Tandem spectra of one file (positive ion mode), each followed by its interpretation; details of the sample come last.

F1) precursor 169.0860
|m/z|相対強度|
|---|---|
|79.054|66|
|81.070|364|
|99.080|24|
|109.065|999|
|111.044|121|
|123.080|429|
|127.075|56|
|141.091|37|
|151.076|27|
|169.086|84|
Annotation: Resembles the [M+H-H2O]+ spectrum of Vanylglycol (COc1cc(C(O)CO)ccc1O, m/z 167.0703); the precursor differs by +H2. That gives C9H13O3+. The scaffold is a hypothesis. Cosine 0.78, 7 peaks. Elutes at 162 s.
Peak formulas, by exact mass: 169.086 precursor | 151.076 C9H11O2+ loss of H2O | 127.075 C7H11O2+ loss of C2H2O | 111.044 C6H7O2+ loss of C3H6O | 109.065 C7H9O+ loss of C2H4O2 | 81.070 C6H9+ loss of C3H4O3 | 79.054 C6H7+ loss of C3H6O3

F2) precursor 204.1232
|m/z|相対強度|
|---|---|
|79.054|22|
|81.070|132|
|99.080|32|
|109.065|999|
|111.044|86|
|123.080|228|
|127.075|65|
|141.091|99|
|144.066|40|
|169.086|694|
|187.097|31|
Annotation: The ion is C9H18NO4+. Elutes at 164 s.
Peak formulas, by exact mass: 169.086 C9H13O3+ loss of H2O + NH3 | 141.091 C8H13O2+ loss of CH5NO2 | 127.075 C7H11O2+ loss of C2H7NO2 | 111.044 C6H7O2+ loss of C3H11NO2 | 109.065 C7H9O+ loss of C2H9NO3 | 81.070 C6H9+ loss of C3H9NO4

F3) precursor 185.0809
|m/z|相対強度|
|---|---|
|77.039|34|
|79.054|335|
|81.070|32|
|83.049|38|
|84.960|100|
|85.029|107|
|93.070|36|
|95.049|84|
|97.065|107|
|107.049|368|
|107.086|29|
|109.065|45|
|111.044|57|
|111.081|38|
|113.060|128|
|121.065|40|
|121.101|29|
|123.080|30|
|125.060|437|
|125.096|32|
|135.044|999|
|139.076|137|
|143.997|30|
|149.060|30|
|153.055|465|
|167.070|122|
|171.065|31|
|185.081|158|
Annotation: The ion is C9H13O4+. Elutes at 163 s.
Peak formulas, by exact mass: 185.081 precursor | 167.070 C9H11O3+ loss of H2O | 153.055 C8H9O3+ loss of CH4O | 139.076 C8H11O2+ loss of CH2O2 | 135.044 C8H7O2+ loss of CH6O2 | 125.060 C7H9O2+ loss of C2H4O2 | 121.065 C8H9O+ loss of CH2O2 + H2O | 113.060 C6H9O2+ loss of C3H4O2 | 111.044 C6H7O2+ loss of C3H6O2 | 109.065 C7H9O+ loss of C2H4O3 | 107.049 C7H7O+ loss of C2H6O3 | 97.065 C6H9O+ loss of C3H4O3 | 95.049 C6H7O+ loss of C3H6O3 | 85.029 C4H5O2+ loss of C5H8O2 | 79.054 C6H7+ loss of C3H6O4

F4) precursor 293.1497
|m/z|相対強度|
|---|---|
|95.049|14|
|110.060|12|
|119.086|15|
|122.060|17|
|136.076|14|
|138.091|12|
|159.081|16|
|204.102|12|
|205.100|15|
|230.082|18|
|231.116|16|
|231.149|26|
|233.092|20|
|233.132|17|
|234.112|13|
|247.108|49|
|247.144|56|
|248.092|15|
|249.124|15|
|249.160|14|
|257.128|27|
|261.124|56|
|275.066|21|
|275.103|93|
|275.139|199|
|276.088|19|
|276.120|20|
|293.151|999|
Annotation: The ion is C15H21N2O4+. Possibly formed in the source. Elutes at 163 s.
Peak formulas, by exact mass: 293.151 precursor | 275.139 C15H19N2O3+ loss of H2O | 261.124 C14H17N2O3+ loss of CH4O | 257.128 C15H17N2O2+ loss of 2 H2O | 249.160 C14H21N2O2+ loss of CO2 | 249.124 C13H17N2O3+ loss of C2H4O | 248.092 C13H14NO4+ loss of C2H7N | 247.144 C14H19N2O2+ loss of CH2O2 | 247.108 C13H15N2O3+ loss of C2H6O | 234.112 C13H16NO3+ loss of C2H5NO | 233.092 C12H13N2O3+ loss of C3H8O | 231.149 C14H19N2O+ loss of CH2O3 | 230.082 C13H12NO3+ loss of C2H9NO | 204.102 C12H14NO2+ loss of C3H7NO2 | 159.081 C11H11O+ loss of C4H10N2O3 | 138.091 C8H12NO+ loss of C7H9NO3 | 136.076 C8H10NO+ loss of C7H11NO3 | 122.060 C7H8NO+ loss of C8H13NO3 | 119.086 C9H11+ loss of C6H10N2O4 | 110.060 C6H8NO+ loss of C9H13NO3 | 95.049 C6H7O+ loss of C9H14N2O3

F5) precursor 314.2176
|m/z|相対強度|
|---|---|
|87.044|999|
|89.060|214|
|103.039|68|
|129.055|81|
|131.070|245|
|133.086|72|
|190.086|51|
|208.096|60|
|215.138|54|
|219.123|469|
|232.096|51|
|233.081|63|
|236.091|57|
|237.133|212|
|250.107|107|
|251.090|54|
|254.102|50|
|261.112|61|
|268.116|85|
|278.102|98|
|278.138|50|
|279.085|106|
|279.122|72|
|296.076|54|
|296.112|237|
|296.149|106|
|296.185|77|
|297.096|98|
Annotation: The ion is C13H32NO7+. Another ion of the same compound would help confirm this. Elutes at 160 s.
Peak formulas, by exact mass: 237.133 C10H21O6+ loss of C3H11NO | 219.123 C10H19O5+ loss of C3H13NO2 | 133.086 C6H13O3+ loss of C7H19NO4 | 131.070 C6H11O3+ loss of C7H21NO4 | 129.055 C6H9O3+ loss of C7H23NO4 | 103.039 C4H7O3+ | 89.060 C4H9O2+ | 87.044 C4H7O2+

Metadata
Source given for the study: environmental samples
Mass spectrometer: Q Exactive
Sample: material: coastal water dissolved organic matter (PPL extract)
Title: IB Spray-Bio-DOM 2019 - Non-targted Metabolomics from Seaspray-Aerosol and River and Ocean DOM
